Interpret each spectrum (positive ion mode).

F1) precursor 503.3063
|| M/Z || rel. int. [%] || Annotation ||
|| 87.0434 || 4.0 || C4H7O2+ ||
|| 89.0591 || 67.3 || C4H9O2+ (*CCOCCO) ||
|| 133.0854 || 93.9 ||  ||
|| 134.0884 || 7.0 ||  ||
|| 177.1119 || 57.3 ||  ||
|| 178.1156 || 4.6 ||  ||
|| 221.1384 || 19.0 || C10H21O5+ (*CCOCCOCCOCCOCCO) ||
|| 265.1641 || 7.6 || C12H25O6+ (*CCOCCOCCOCCOCCOCCO) ||
|| 283.1754 || 4.6 || C12H27O7+ (*OCCOCCOCCOCCOCCOCCO) ||
|| 309.1912 || 5.1 ||  ||
|| 327.2032 || 4.5 ||  ||
|| 415.2531 || 6.0 ||  ||
|| 459.2789 || 6.5 ||  ||
|| 503.3065 || 100.0 || C22H47O12+ precursor ||
-> C22H46O12, seen as [M+H]+. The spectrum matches undecaethylene glycol, OCCOCCOCCOCCOCCOCCOCCOCCOCCOCCOCCO (MSI level 2). No standard was run, so an isomer is possible. (Organic oxygen compounds / Organooxygen compounds). Elutes at 2.8 min.

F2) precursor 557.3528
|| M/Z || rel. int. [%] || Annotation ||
|| 89.0578 || 12.2 ||  ||
|| 133.0849 || 30.0 ||  ||
|| 134.0914 || 6.6 ||  ||
|| 143.1071 || 100.0 || C8H15O2+ ||
|| 144.1097 || 9.6 ||  ||
|| 155.1061 || 6.6 || C9H15O2+ ||
|| 211.1395 || 8.1 ||  ||
|| 243.1760 || 6.9 ||  ||
|| 245.1350 || 7.1 ||  ||
|| 275.1893 || 10.2 ||  ||
|| 355.1387 || 6.9 ||  ||
|| 380.2061 || 6.5 ||  ||
|| 555.2482 || 6.8 ||  ||
|| 557.3519 || 9.8 || C26H53O12+ precursor ||
-> Composition C26H53O12+; not identified further. Elutes at 4.4 min.

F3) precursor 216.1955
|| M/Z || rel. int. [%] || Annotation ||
|| 95.0835 || 3.1 ||  ||
|| 123.0799 || 3.4 ||  ||
|| 132.8875 || 3.4 ||  ||
|| 135.1137 || 2.1 ||  ||
|| 156.1738 || 10.1 || C10H22N+ (C2H4O2 lost) ||
|| 157.1783 || 2.4 ||  ||
|| 174.1847 || 45.8 || C10H24NO+ (C2H2O lost) ||
|| 175.1599 || 2.6 ||  ||
|| 189.0181 || 2.0 ||  ||
|| 198.1860 || 16.6 || C12H24NO+ (H2O lost) ||
|| 199.1914 || 3.3 ||  ||
|| 201.0108 || 2.3 ||  ||
|| 205.0701 || 3.3 ||  ||
|| 216.1962 || 100.0 || C12H26NO2+ precursor ||
-> Likely formula C12H25NO2 ([M+H]+, ion C12H26NO2+). Likely class: Carboxylic acids and derivatives. Elutes at 4.5 min.
Candidates for C12H25NO2 [M+H]+, with the chance of each: CCCCCCCCN(CCO)C(C)=O (in silico) 20%; something else 80%

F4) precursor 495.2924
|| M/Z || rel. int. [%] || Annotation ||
|| 95.0845 || 2.1 || C7H11+ ||
|| 123.1154 || 2.9 ||  ||
|| 177.1611 || 2.3 ||  ||
|| 315.2314 || 2.5 ||  ||
|| 325.2705 || 2.8 || C18H38NaO3+ ||
|| 373.2701 || 5.1 || C22H38NaO3+ ||
|| 375.2522 || 19.3 ||  ||
|| 376.2514 || 3.4 ||  ||
|| 433.2960 || 4.1 ||  ||
|| 435.2719 || 23.9 || C23H40NaO6+ (C2H4O2 lost) ||
|| 436.2694 || 4.1 ||  ||
|| 492.3076 || 1.9 ||  ||
|| 493.3137 || 13.5 ||  ||
|| 495.2913 || 100.0 || C25H44NaO8+ precursor ||
-> Likely formula C25H44O8 ([M+Na]+, ion C25H44NaO8+). Elutes at 6.7 min.

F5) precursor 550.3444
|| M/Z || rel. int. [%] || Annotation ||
|| 87.0431 || 13.3 || C4H7O2+ ||
|| 89.0593 || 100.0 || C4H9O2+ ||
|| 103.0367 || 20.0 ||  ||
|| 131.0703 || 14.7 || C6H11O3+ ||
|| 133.0853 || 53.2 ||  ||
|| 177.1134 || 24.8 ||  ||
|| 383.2274 || 13.5 ||  ||
|| 437.2328 || 12.8 ||  ||
|| 459.2769 || 15.7 || C20H43O11+ (C3H9NO2 lost) ||
|| 531.2614 || 16.9 ||  ||
|| 547.3306 || 38.6 ||  ||
|| 548.2857 || 35.9 ||  ||
|| 548.3354 || 19.3 ||  ||
|| 550.3461 || 46.1 || C23H52NO13+ precursor ||
-> Composition C23H52NO13+; not identified further. Elutes at 2.9 min.

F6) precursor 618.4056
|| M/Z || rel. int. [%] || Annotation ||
|| 89.0587 || 9.6 || C4H9O2+ ||
|| 133.0860 || 21.9 ||  ||
|| 143.1062 || 100.0 || C8H15O2+ ||
|| 245.9384 || 11.6 ||  ||
|| 247.9332 || 9.0 ||  ||
|| 269.9353 || 7.7 ||  ||
|| 331.9563 || 6.7 ||  ||
|| 455.9861 || 6.5 ||  ||
|| 475.9941 || 6.3 ||  ||
|| 477.9896 || 7.5 ||  ||
|| 540.0059 || 13.7 ||  ||
|| 601.3788 || 22.3 || C28H57O13+ (NH3 lost) ||
|| 602.3832 || 6.8 ||  ||
|| 618.4058 || 91.4 || C28H60NO13+ precursor ||
-> Likely formula C28H56O13 ([M+NH4]+, ion C28H60NO13+). Elutes at 4.4 min.
Candidates for C28H56O13 [M+NH4]+, with the chance of each: CCCCCC(=O)OCCOCCOCCOCCOCCOCCOCCOCCOCCOCCOCCO 50%; CCC(C)(C)C(=O)OCCOCCOCCOCCOCCOCCOCCOCCOCCOCCOCCO 10%; something else 40%

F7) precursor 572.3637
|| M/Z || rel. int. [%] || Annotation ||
|| 80.0527 || 15.4 ||  ||
|| 89.0589 || 59.6 || C4H9O2+ ||
|| 124.0834 || 12.2 ||  ||
|| 133.0871 || 49.7 ||  ||
|| 144.0799 || 15.0 ||  ||
|| 155.0999 || 16.0 ||  ||
|| 177.1135 || 48.7 ||  ||
|| 199.1263 || 13.2 ||  ||
|| 221.1372 || 34.5 || C10H21O5+ ||
|| 229.1440 || 100.0 || C12H21O4+ ||
|| 317.1992 || 12.7 ||  ||
|| 537.3296 || 15.0 ||  ||
|| 555.3332 || 18.5 || C26H51O12+ (NH3 lost) ||
|| 572.3675 || 46.7 || C26H54NO12+ precursor ||
-> Composition C26H54NO12+; not identified further. Elutes at 4.1 min.

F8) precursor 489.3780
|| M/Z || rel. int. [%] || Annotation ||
|| 80.0569 || 2.7 ||  ||
|| 89.0587 || 4.0 ||  ||
|| 124.0905 || 2.3 ||  ||
|| 175.1308 || 2.8 ||  ||
|| 197.1086 || 2.8 ||  ||
|| 265.0602 || 2.8 ||  ||
|| 311.2955 || 100.0 || C20H39O2+ ||
|| 312.2988 || 39.6 ||  ||
|| 313.2938 || 3.3 ||  ||
|| 339.3232 || 2.2 ||  ||
|| 445.7646 || 2.4 ||  ||
|| 487.3258 || 7.4 ||  ||
|| 487.3714 || 4.8 ||  ||
|| 487.8320 || 5.3 ||  ||
-> Likely formula C27H52O7 ([M+H]+, ion C27H53O7+). Elutes at 8.5 min.
Candidates for C27H52O7 [M+H]+, with the chance of each: CCCCCCCCCCCCCCCCCC(=O)OCCOCCOCCOCCC(=O)O 23%; CCCCCCCCCCCCCCCCCC(=O)OCCOCCOCCOCC(=O)OC 4%; something else 73%

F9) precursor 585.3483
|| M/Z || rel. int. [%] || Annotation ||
|| 89.0595 || 19.8 || C4H9O2+ ||
|| 133.0854 || 20.9 ||  ||
|| 177.1136 || 8.5 ||  ||
|| 188.1041 || 4.6 ||  ||
|| 215.1276 || 100.0 || C11H19O4+ ||
|| 216.1299 || 14.2 ||  ||
|| 232.1290 || 5.5 ||  ||
|| 254.1430 || 4.6 ||  ||
|| 259.1548 || 14.8 || C13H23O5+ ||
|| 303.1804 || 12.9 || C15H27O6+ ||
|| 347.2059 || 13.5 || C17H31O7+ ||
|| 567.3380 || 25.6 || C27H51O12+ (H2O lost) ||
|| 568.3406 || 6.3 ||  ||
|| 585.3422 || 14.1 || C27H53O13+ precursor ||
-> Likely formula C27H52O13 ([M+H]+, ion C27H53O13+). Elutes at 3.9 min.
Candidates for C27H52O13 [M+H]+, with the chance of each: O=C(O)CCCCCCCC(=O)OCCOCCOCCOCCOCCOCCOCCOCCOCCO (in silico) 17%; O=C(CCCCCCCC(=O)OCCOCCOCCOCCOCCO)OCCOCCOCCOCCO (in silico) 4%; something else 79%

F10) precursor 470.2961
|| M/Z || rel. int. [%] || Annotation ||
|| 89.0596 || 46.3 || C4H9O2+ ||
|| 124.0808 || 9.9 ||  ||
|| 133.0849 || 46.4 ||  ||
|| 144.0756 || 12.2 ||  ||
|| 146.0952 || 13.7 ||  ||
|| 177.1129 || 15.9 ||  ||
|| 215.1275 || 100.0 || C11H19O4+ ||
|| 216.1299 || 15.1 ||  ||
|| 259.1561 || 10.0 ||  ||
|| 303.1871 || 10.0 ||  ||
|| 435.2611 || 29.1 ||  ||
|| 453.2690 || 33.6 || C21H41O10+ (NH3 lost) ||
|| 454.2745 || 12.7 ||  ||
|| 470.2922 || 23.5 || C21H44NO10+ precursor ||
-> Likely formula C21H40O10 ([M+NH4]+, ion C21H44NO10+). Elutes at 3.7 min.
Candidates for C21H40O10 [M+NH4]+, with the chance of each: O=C(O)CCCCCCCC(=O)OCCOCCOCCOCCOCCOCCO (in silico) 17%; something else 83%

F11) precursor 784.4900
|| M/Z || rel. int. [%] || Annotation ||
|| 87.0438 || 3.4 || C4H7O2+ ||
|| 89.0592 || 23.6 || C4H9O2+ ||
|| 90.0620 || 0.9 ||  ||
|| 131.0668 || 2.0 ||  ||
|| 133.0630 || 1.2 ||  ||
|| 133.0857 || 25.4 ||  ||
|| 134.0878 || 2.6 ||  ||
|| 159.0990 || 0.9 ||  ||
|| 177.1115 || 11.6 ||  ||
|| 221.1387 || 2.4 || C10H21O5+ ||
|| 767.4617 || 12.8 || C34H71O18+ (NH3 lost) ||
|| 768.4587 || 5.9 || C33H70NO18+ (CH4 lost) ||
|| 782.3950 || 1.0 ||  ||
|| 784.4886 || 100.0 || C34H74NO18+ precursor ||
-> Composition C34H74NO18+; not identified further. Elutes at 3.2 min.

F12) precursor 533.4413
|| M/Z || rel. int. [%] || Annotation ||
|| 95.0844 || 2.4 ||  ||
|| 117.0932 || 6.9 ||  ||
|| 186.1226 || 4.1 ||  ||
|| 199.1674 || 3.4 ||  ||
|| 227.1992 || 38.4 || C14H27O2+ ||
|| 228.2046 || 4.5 ||  ||
|| 229.2083 || 2.2 ||  ||
|| 233.1709 || 3.5 ||  ||
|| 281.3016 || 3.1 ||  ||
|| 339.3270 || 100.0 || C22H43O2+ ||
|| 340.3326 || 14.1 ||  ||
|| 531.3444 || 5.1 ||  ||
|| 531.4088 || 3.5 ||  ||
|| 533.4460 || 2.4 || C30H61O7+ precursor ||
-> Likely formula C30H60O7 ([M+H]+, ion C30H61O7+). Elutes at 8.7 min.
Candidates for C30H60O7 [M+H]+, with the chance of each: CCCCCCCCCCCCCCCCCCCC(=O)OCCOCCOCCOCCOCCO (in silico) 15%; something else 85%

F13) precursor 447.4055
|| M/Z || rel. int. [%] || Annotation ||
|| 89.0597 || 48.2 ||  ||
|| 90.0647 || 6.9 ||  ||
|| 97.0987 || 6.5 ||  ||
|| 107.0696 || 6.1 || C4H11O3+ ||
|| 133.0852 || 36.3 ||  ||
|| 151.0958 || 3.8 || C6H15O4+ ||
|| 177.1136 || 15.9 ||  ||
|| 195.1222 || 88.4 || C8H19O5+ ||
|| 239.1414 || 3.8 ||  ||
|| 311.2944 || 11.0 ||  ||
|| 341.3351 || 5.6 ||  ||
|| 377.0044 || 3.5 ||  ||
|| 445.2424 || 14.8 ||  ||
|| 447.4033 || 100.0 || C26H55O5+ precursor ||
-> Likely formula C26H54O5 ([M+H]+, ion C26H55O5+). Elutes at 8.5 min.
Candidates for C26H54O5 [M+H]+, with the chance of each: 2-[2-[2-(2-octadecoxyethoxy)ethoxy]ethoxy]ethanol, CCCCCCCCCCCCCCCCCCOCCOCCOCCOCCO 49%; something else 51%

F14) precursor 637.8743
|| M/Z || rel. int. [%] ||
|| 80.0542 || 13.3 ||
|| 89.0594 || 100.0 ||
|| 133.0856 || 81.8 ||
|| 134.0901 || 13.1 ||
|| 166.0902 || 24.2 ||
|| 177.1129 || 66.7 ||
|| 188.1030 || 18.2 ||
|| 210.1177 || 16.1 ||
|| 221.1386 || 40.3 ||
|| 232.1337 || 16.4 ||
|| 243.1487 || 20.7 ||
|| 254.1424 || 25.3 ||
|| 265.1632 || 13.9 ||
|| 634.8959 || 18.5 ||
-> No annotation. Elutes at 3.6 min.

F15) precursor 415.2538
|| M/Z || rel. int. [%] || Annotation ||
|| 87.0432 || 4.5 || C4H7O2+ ||
|| 89.0590 || 82.5 || C4H9O2+ (*CCOCCO) ||
|| 90.0626 || 2.9 ||  ||
|| 131.0695 || 2.9 || C6H11O3+ ||
|| 133.0854 || 100.0 ||  ||
|| 134.0888 || 5.6 ||  ||
|| 177.1112 || 51.5 ||  ||
|| 178.1146 || 3.9 ||  ||
|| 221.1384 || 15.8 || C10H21O5+ (*CCOCCOCCOCCOCCO) ||
|| 265.1636 || 4.8 || C12H25O6+ (*CCOCCOCCOCCOCCOCCO) ||
|| 283.1756 || 4.9 || C12H27O7+ (*OCCOCCOCCOCCOCCOCCO) ||
|| 327.2009 || 6.8 || C14H31O8+ (*OCCOCCOCCOCCOCCOCCOCCO) ||
|| 371.2274 || 6.7 || C16H35O9+ (C2H4O lost) ||
|| 415.2536 || 95.6 || C18H39O10+ precursor ||
-> Level 2: Nonaethylene glycol | C18H38O10 | [M+H]+ | OCCOCCOCCOCCOCCOCCOCCOCCOCCO Stereochemistry is not determined. Elutes at 2.6 min.

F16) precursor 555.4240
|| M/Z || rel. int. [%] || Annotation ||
|| 95.0845 || 1.1 || C7H11+ ||
|| 138.0995 || 0.7 ||  ||
|| 177.1062 || 0.9 ||  ||
|| 183.1670 || 0.7 ||  ||
|| 202.8658 || 0.7 ||  ||
|| 203.1833 || 0.8 ||  ||
|| 227.2000 || 19.1 || C14H27O2+ ||
|| 228.2077 || 2.4 ||  ||
|| 243.1192 || 0.7 ||  ||
|| 313.2904 || 0.8 ||  ||
|| 359.2877 || 0.9 ||  ||
|| 399.2871 || 0.7 ||  ||
|| 552.4915 || 1.2 ||  ||
|| 555.4227 || 100.0 || C30H60NaO7+ precursor ||
-> Likely formula C30H60O7 ([M+Na]+, ion C30H60NaO7+). Another ion of the same compound would help confirm this. Elutes at 8.7 min.

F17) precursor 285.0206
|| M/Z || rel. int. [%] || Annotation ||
|| 92.0489 || 10.2 || C6H6N+ (*c1ccc(N)cc1) ||
|| 108.0446 || 16.6 || C6H6NO+ ||
|| 130.0150 || 2.7 ||  ||
|| 156.0113 || 100.0 || C6H6NO2S+ (*S(=O)(=O)c1ccc(N)cc1) ||
|| 157.0137 || 9.2 ||  ||
|| 285.0204 || 59.1 || C10H10ClN4O2S+ precursor ||
-> Best structure, with high confidence: Sulfachloropyridazine, Nc1ccc(S(=O)(=O)Nc2ccc(Cl)nn2)cc1 (C10H9ClN4O2S, [M+H]+). Likely class: Benzene and substituted derivatives. Elutes at 2.8 min.
Candidates for C10H9ClN4O2S [M+H]+, with the chance of each: Sulfachloropyridazine, Nc1ccc(S(=O)(=O)Nc2ccc(Cl)nn2)cc1 91%; Sulfaclozine, Nc1ccc(S(=O)(=O)Nc2cncc(Cl)n2)cc1 4%; something else 5%

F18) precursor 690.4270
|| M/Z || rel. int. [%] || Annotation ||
|| 89.0590 || 5.4 || C4H9O2+ ||
|| 133.0861 || 6.4 ||  ||
|| 177.1095 || 4.7 ||  ||
|| 215.1275 || 52.8 || C11H19O4+ ||
|| 216.1306 || 9.1 ||  ||
|| 241.1437 || 2.6 || C13H21O4+ ||
|| 259.1546 || 6.1 || C13H23O5+ ||
|| 303.1797 || 9.4 || C15H27O6+ ||
|| 347.2057 || 3.5 || C17H31O7+ ||
|| 655.3910 || 7.0 || C31H59O14+ (H2O + NH3 lost) ||
|| 656.3868 || 3.4 || C30H58NO14+ (CH6O lost) ||
|| 673.3982 || 9.5 || C31H61O15+ (NH3 lost) ||
|| 674.4029 || 2.8 ||  ||
|| 690.4263 || 100.0 || C31H64NO15+ precursor ||
-> Likely formula C31H60O15 ([M+NH4]+, ion C31H64NO15+). Elutes at 3.9 min.
Candidates for C31H60O15 [M+NH4]+, with the chance of each: O=C(O)CCCCCCCC(=O)OCCOCCOCCOCCOCCOCCOCCOCCOCCOCCOCCO (in silico) 19%; something else 81%

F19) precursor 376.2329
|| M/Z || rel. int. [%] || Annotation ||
|| 93.0695 || 14.0 || C7H9+ ||
|| 105.0679 || 15.9 ||  ||
|| 121.1009 || 70.6 || C9H13+ ||
|| 133.1010 || 24.9 ||  ||
|| 161.1336 || 21.6 ||  ||
|| 162.1354 || 15.4 ||  ||
|| 177.1303 || 10.7 ||  ||
|| 179.1424 || 55.6 || C12H19O+ ||
|| 183.1031 || 15.7 || C13H13N+• ||
|| 184.1068 || 10.0 ||  ||
|| 239.1663 || 82.2 || C17H21N+• ||
|| 299.1866 || 100.0 || C16H27O5+ (C2H7NO2 lost) ||
|| 301.1660 || 18.8 ||  ||
|| 376.2345 || 10.2 || C18H34NO7+ precursor ||
-> Composition C18H34NO7+; not identified further. Elutes at 4.6 min.

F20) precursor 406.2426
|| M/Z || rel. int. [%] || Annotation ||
|| 79.0521 || 5.3 ||  ||
|| 93.0715 || 6.2 ||  ||
|| 107.0851 || 17.5 || C8H11+ ||
|| 121.0993 || 4.5 ||  ||
|| 149.1321 || 100.0 || C11H17+ ||
|| 150.1361 || 17.0 ||  ||
|| 189.1619 || 6.2 ||  ||
|| 209.1524 || 11.4 || C13H21O2+ ||
|| 267.1881 || 5.1 ||  ||
|| 269.1725 || 10.3 || C15H25O4+ ||
|| 289.1788 || 4.8 || C18H25O3+ ||
|| 327.2185 || 5.2 ||  ||
|| 329.1942 || 74.2 || C17H29O6+ (C2H7NO2 lost) ||
|| 330.1984 || 11.4 ||  ||
-> Likely formula C19H32O8 ([M+NH4]+, ion C19H36NO8+). Likely class: Carboxylic acids and derivatives. Elutes at 5.2 min.

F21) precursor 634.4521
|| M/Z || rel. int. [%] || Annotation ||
|| 87.0446 || 7.9 || C4H7O2+ ||
|| 89.0591 || 14.1 || C4H9O2+ ||
|| 121.0650 || 8.4 || C8H9O+ ||
|| 133.0851 || 18.5 ||  ||
|| 177.1118 || 10.2 ||  ||
|| 247.2037 || 17.8 || C17H27O+ ||
|| 291.2324 || 17.5 || C19H31O2+ ||
|| 292.2352 || 5.7 ||  ||
|| 553.3013 || 6.2 ||  ||
|| 617.4244 || 14.0 || C33H61O10+ (NH3 lost) ||
|| 618.4225 || 6.3 || C32H60NO10+ (CH4 lost) ||
|| 631.4387 || 13.8 ||  ||
|| 632.4310 || 7.6 ||  ||
|| 634.4534 || 100.0 || C33H64NO10+ precursor ||
-> Composition C33H64NO10+; not identified further. Likely class: Phenol ethers. Elutes at 6.4 min.

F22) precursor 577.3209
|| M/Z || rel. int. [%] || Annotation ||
|| 87.0445 || 6.1 || C4H7O2+ ||
|| 89.0591 || 21.2 || C4H9O2+ ||
|| 102.0693 || 8.3 ||  ||
|| 107.0687 || 3.4 ||  ||
|| 133.0855 || 20.0 ||  ||
|| 144.0751 || 3.4 ||  ||
|| 146.0942 || 5.6 ||  ||
|| 166.0915 || 5.9 ||  ||
|| 177.1117 || 9.2 ||  ||
|| 188.1032 || 4.3 ||  ||
|| 221.1352 || 8.7 ||  ||
|| 232.1270 || 4.1 ||  ||
|| 265.1758 || 3.9 || C14H26NaO3+ ||
|| 577.3207 || 100.0 || C26H50NaO12+ precursor ||
-> Likely formula C26H50O12 ([M+Na]+, ion C26H50NaO12+). Another ion of the same compound would help confirm this. Elutes at 4.1 min.

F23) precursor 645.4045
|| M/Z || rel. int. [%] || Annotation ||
|| 89.0594 || 36.5 || C4H9O2+ ||
|| 117.0879 || 12.6 ||  ||
|| 124.0811 || 26.6 ||  ||
|| 133.0855 || 44.8 ||  ||
|| 134.0874 || 13.0 ||  ||
|| 143.1068 || 100.0 || C8H15O2+ ||
|| 144.1076 || 11.3 ||  ||
|| 146.0952 || 10.8 ||  ||
|| 155.0984 || 22.2 ||  ||
|| 177.1116 || 24.1 ||  ||
|| 213.1494 || 19.4 || C12H21O3+ ||
|| 243.1518 || 16.2 ||  ||
|| 287.1606 || 14.0 ||  ||
|| 645.3986 || 17.2 || C30H61O14+ precursor ||
-> Composition C30H61O14+; not identified further. Elutes at 4.4 min.

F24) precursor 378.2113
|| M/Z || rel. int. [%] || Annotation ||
|| 121.1005 || 100.0 || C9H13+ ||
|| 161.1303 || 24.0 ||  ||
|| 162.1371 || 10.4 ||  ||
|| 179.1437 || 23.1 || C12H19O+ ||
|| 183.0996 || 11.8 ||  ||
|| 227.1975 || 10.3 ||  ||
|| 237.1491 || 10.8 || C14H21O3+ ||
|| 239.1647 || 13.4 || C14H23O3+ ||
|| 299.1863 || 51.2 || C16H27O5+ (CH5NO3 lost) ||
|| 300.1921 || 19.7 ||  ||
|| 301.1648 || 60.1 || C15H25O6+ (C2H7NO2 lost) ||
|| 302.1705 || 10.4 ||  ||
|| 319.1502 || 10.3 ||  ||
|| 321.1678 || 12.0 ||  ||
-> Likely formula C17H28O8 ([M+NH4]+, ion C17H32NO8+). Likely class: Carboxylic acids and derivatives. Elutes at 4.6 min.
Candidates for C17H28O8 [M+NH4]+, with the chance of each: [5-acetyloxy-3,3-bis(2-acetyloxyethyl)pentyl] acetate, CC(=O)OCCC(CCOC(C)=O)(CCOC(C)=O)CCOC(C)=O 14%; 4,6,8-triacetyloxynonan-2-yl acetate, CC(=O)OC(C)CC(CC(CC(C)OC(C)=O)OC(C)=O)OC(C)=O 11%; [(2R,3R,4R,5S)-3,4,5-triacetyloxynonan-2-yl] acetate, CCCCC(OC(C)=O)C(OC(C)=O)C(OC(C)=O)C(C)OC(C)=O 6%; CC(=O)OCC(CCCCCC(COC(C)=O)OC(C)=O)OC(C)=O (in silico) 3%; something else 66%

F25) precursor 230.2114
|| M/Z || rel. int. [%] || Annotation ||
|| 85.1026 || 0.8 ||  ||
|| 90.0547 || 1.1 || C3H8NO2+ ||
|| 97.1014 || 0.7 ||  ||
|| 107.1112 || 0.7 ||  ||
|| 184.2055 || 4.2 || C12H26N+ (CH2O2 lost) ||
|| 189.0675 || 0.5 ||  ||
|| 200.1355 || 0.6 ||  ||
|| 202.2173 || 16.6 || C12H28NO+ (CO lost) ||
|| 203.2207 || 2.1 ||  ||
|| 212.2017 || 9.0 || C13H26NO+ (H2O lost) ||
|| 213.1973 || 1.4 ||  ||
|| 230.2111 || 100.0 || C13H28NO2+ precursor ||
-> Composition C13H28NO2+; not identified further. Elutes at 5.1 min.

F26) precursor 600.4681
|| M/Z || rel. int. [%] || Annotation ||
|| 85.1002 || 4.3 || C6H13+ ||
|| 89.0592 || 26.9 || C4H9O2+ ||
|| 133.0863 || 20.3 ||  ||
|| 177.1137 || 10.0 ||  ||
|| 221.1347 || 3.6 ||  ||
|| 227.1981 || 4.8 ||  ||
|| 241.2197 || 2.7 ||  ||
|| 257.2457 || 5.1 || C16H33O2+ ||
|| 265.1737 || 2.8 ||  ||
|| 301.2799 || 3.4 ||  ||
|| 548.8512 || 4.9 ||  ||
|| 583.4392 || 22.9 || C30H63O10+ (NH3 lost) ||
|| 584.4451 || 12.5 ||  ||
|| 600.4680 || 100.0 || C30H66NO10+ precursor ||
-> Composition C30H66NO10+; not identified further. Likely class: Organooxygen compounds. Elutes at 6.6 min.

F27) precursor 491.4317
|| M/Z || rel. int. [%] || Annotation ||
|| 89.0592 || 48.5 ||  ||
|| 127.1511 || 8.3 ||  ||
|| 133.0851 || 44.4 ||  ||
|| 151.0959 || 10.0 || C6H15O4+ ||
|| 155.1781 || 8.3 || C11H23+ ||
|| 178.1211 || 12.9 ||  ||
|| 221.1367 || 12.4 ||  ||
|| 239.1486 || 60.0 || C10H23O6+ ||
|| 240.1569 || 8.2 ||  ||
|| 311.2975 || 28.0 ||  ||
|| 312.2984 || 15.6 ||  ||
|| 341.3438 || 20.7 ||  ||
|| 488.3652 || 10.5 ||  ||
|| 491.4312 || 100.0 || C28H59O6+ precursor ||
-> Likely formula C28H58O6 ([M+H]+, ion C28H59O6+). Likely class: Organooxygen compounds. Elutes at 8.5 min.
Candidates for C28H58O6 [M+H]+, with the chance of each: 2-[2-[2-[2-(2-octadecoxyethoxy)ethoxy]ethoxy]ethoxy]ethanol, CCCCCCCCCCCCCCCCCCOCCOCCOCCOCCOCCO 46%; something else 54%

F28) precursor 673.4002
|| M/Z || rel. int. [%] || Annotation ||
|| 89.0585 || 14.1 || C4H9O2+ ||
|| 133.0856 || 24.4 ||  ||
|| 177.1126 || 14.9 ||  ||
|| 215.1274 || 100.0 || C11H19O4+ ||
|| 216.1324 || 21.3 ||  ||
|| 221.1348 || 13.0 ||  ||
|| 259.1547 || 18.2 || C13H23O5+ ||
|| 260.1556 || 15.0 || C20H20+• ||
|| 303.1785 || 21.6 || C15H27O6+ ||
|| 391.2339 || 13.4 || C19H35O8+ ||
|| 479.2941 || 13.3 ||  ||
|| 655.3931 || 52.3 ||  ||
|| 656.4064 || 20.6 ||  ||
|| 673.3990 || 30.1 || C31H61O15+ precursor ||
-> Likely formula C31H60O15 ([M+H]+, ion C31H61O15+). Elutes at 4.0 min.
Candidates for C31H60O15 [M+H]+, with the chance of each: O=C(O)CCCCCCCC(=O)OCCOCCOCCOCCOCCOCCOCCOCCOCCOCCOCCO (in silico) 22%; something else 78%

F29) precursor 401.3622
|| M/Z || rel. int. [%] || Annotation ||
|| 79.0563 || 3.6 ||  ||
|| 81.0713 || 2.2 ||  ||
|| 99.1153 || 3.0 ||  ||
|| 109.1008 || 100.0 || C8H13+ ||
|| 110.1056 || 10.9 ||  ||
|| 127.1109 || 10.2 || C8H15O+ ||
|| 128.1109 || 4.0 ||  ||
|| 151.1555 || 2.5 ||  ||
|| 221.2222 || 2.7 ||  ||
|| 239.2421 || 3.7 ||  ||
|| 365.3392 || 15.5 || C24H45O2+ (2 H2O lost) ||
|| 366.3471 || 10.9 ||  ||
|| 383.3338 || 4.7 ||  ||
|| 399.2677 || 3.2 ||  ||
-> Composition C24H49O4+; not identified further. Another ion of the same compound would help confirm this. Elutes at 7.8 min.

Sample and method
Organism or sample type: Homo sapiens
Instrument: maXis
Study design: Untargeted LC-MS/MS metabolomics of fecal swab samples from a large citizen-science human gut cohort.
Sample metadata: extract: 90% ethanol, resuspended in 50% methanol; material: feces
Study: AmericanGut3K dataset
Keywords: Fecal
Accession: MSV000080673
